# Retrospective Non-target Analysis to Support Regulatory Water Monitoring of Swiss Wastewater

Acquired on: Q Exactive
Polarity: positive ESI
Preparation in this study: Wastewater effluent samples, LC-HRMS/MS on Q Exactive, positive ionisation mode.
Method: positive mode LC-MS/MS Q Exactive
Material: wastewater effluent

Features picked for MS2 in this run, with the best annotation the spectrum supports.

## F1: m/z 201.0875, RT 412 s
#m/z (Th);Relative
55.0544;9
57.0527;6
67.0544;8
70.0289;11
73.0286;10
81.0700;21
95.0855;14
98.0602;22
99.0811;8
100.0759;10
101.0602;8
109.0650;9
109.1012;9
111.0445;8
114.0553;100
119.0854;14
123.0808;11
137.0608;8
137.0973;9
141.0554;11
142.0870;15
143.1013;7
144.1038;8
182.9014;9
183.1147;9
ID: Ion formula C8H13N2O4+; adduct and structure open.
Peak assignments: 55.0544 C4H7+; 67.0544 C5H7+; 70.0289 C3H4NO+; 73.0286 C3H5O2+; 81.0700 C6H9+; 95.0855 C7H11+; 98.0602 C5H8NO+; 99.0811 C6H11O+; 100.0759 C5H10NO+; 101.0602 C5H9O2+; 109.0650 C7H9O+; 111.0445 C6H7O2+; 114.0553 C5H8NO2+; 141.0554 C7H9O3+; 142.0870 C7H12NO2+

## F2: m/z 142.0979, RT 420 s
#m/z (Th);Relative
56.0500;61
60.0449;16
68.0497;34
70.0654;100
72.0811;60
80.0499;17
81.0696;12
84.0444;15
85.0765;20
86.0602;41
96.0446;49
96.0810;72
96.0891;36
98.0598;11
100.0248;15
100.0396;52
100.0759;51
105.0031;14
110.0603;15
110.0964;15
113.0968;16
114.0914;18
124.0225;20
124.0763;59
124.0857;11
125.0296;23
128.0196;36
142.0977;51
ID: Ion formula C6H12N3O+; adduct and structure open. May be an in-source fragment.
Peak assignments: 56.0500 C3H6N+; 60.0449 C2H6NO+; 68.0497 C4H6N+; 70.0654 C4H8N+; 72.0811 C4H10N+; 80.0499 C5H6N+; 84.0444 C4H6NO+; 85.0765 C4H9N2+; 86.0602 C4H8NO+; 96.0446 C5H6NO+; 98.0598 C5H8NO+; 100.0759 C5H10NO+; 142.0977 C6H12N3O+ (precursor)

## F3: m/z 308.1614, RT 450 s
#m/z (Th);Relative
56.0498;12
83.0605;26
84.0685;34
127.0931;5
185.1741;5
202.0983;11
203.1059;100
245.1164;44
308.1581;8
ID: Formula only (level 4): C15H21N3O4, [M+H]+.
Peak assignments: 56.0498 C3H6N+; 83.0605 C4H7N2+; 202.0983 C11H12N3O+; 203.1059 C11H13N3O+•; 245.1164 C13H15N3O2+•; 308.1581 C15H22N3O4+ (precursor)

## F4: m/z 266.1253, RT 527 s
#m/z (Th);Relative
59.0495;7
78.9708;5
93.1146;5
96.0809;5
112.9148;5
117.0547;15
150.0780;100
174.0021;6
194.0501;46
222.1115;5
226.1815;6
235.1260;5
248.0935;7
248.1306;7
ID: Likely formula C11H15N5O3 ([M+H]+, ion C11H16N5O3+). Likely class: Purine nucleosides.
Candidates for C11H15N5O3 [M+H]+, with the chance of each: N6-Methyl-deoxyadenosine, CNc1ncnc2c1ncn2C1CC(O)C(CO)O1 0.21; none of these 0.79
Peak assignments: 59.0495 C3H7O+; 96.0809 C6H10N+; 117.0547 C5H9O3+; 150.0780 C6H8N5+

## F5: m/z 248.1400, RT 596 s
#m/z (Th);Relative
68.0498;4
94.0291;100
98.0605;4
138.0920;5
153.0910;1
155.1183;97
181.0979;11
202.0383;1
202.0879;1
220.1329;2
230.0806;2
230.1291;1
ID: Likely formula C13H17N3O2 ([M+H]+, ion C13H18N3O2+).
Peak assignments: 94.0291 C5H4NO+; 98.0605 C5H8NO+; 138.0920 C8H12NO+; 155.1183 C8H15N2O+; 181.0979 C9H13N2O2+

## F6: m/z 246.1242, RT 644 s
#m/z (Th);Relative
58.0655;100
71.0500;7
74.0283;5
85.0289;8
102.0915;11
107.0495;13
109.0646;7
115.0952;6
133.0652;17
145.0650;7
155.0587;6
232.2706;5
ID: Level 4: C13H15N3O2 | [M+H]+.
Peak assignments: 58.0655 C3H8N+; 71.0500 C4H7O+; 85.0289 C4H5O2+; 102.0915 C5H12NO+; 107.0495 C7H7O+; 109.0646 C7H9O+; 133.0652 C9H9O+; 145.0650 C10H9O+

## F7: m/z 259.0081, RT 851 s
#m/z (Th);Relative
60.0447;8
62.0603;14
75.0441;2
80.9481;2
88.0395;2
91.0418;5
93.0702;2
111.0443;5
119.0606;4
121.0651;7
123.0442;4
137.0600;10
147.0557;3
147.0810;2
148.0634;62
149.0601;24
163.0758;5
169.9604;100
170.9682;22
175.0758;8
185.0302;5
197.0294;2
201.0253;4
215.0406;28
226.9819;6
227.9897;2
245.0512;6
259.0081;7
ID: Tentative: Metobromuron (C9H11BrN2O2, [M+H]+), CON(C)C(=O)Nc1ccc(Br)cc1, or a close isomer.
Peak assignments: 60.0447 C2H6NO+; 62.0603 C2H8NO+; 88.0395 C3H6NO2+; 119.0606 C7H7N2+; 147.0557 C8H7N2O+; 148.0634 C8H8N2O+•; 169.9604 C6H5BrN+; 170.9682 C6H6BrN+•; 226.9819 C8H8BrN2O+; 259.0081 C9H12BrN2O2+ (precursor)

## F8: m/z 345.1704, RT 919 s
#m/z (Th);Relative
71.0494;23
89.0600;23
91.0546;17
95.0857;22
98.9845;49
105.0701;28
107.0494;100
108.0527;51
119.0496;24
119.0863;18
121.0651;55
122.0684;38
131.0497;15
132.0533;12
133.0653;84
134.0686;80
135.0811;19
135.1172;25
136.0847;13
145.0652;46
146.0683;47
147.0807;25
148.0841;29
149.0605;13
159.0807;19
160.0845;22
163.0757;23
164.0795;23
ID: Likely formula C20H24O5 ([M+H]+, ion C20H25O5+).
Peak assignments: 71.0494 C4H7O+; 91.0546 C7H7+; 95.0857 C7H11+; 105.0701 C8H9+; 107.0494 C7H7O+; 119.0496 C8H7O+; 119.0863 C9H11+; 121.0651 C8H9O+; 131.0497 C9H7O+; 133.0653 C9H9O+; 135.0811 C9H11O+; 135.1172 C10H15+; 145.0652 C10H9O+; 147.0807 C10H11O+; 149.0605 C9H9O2+; 159.0807 C11H11O+; 163.0757 C10H11O2+
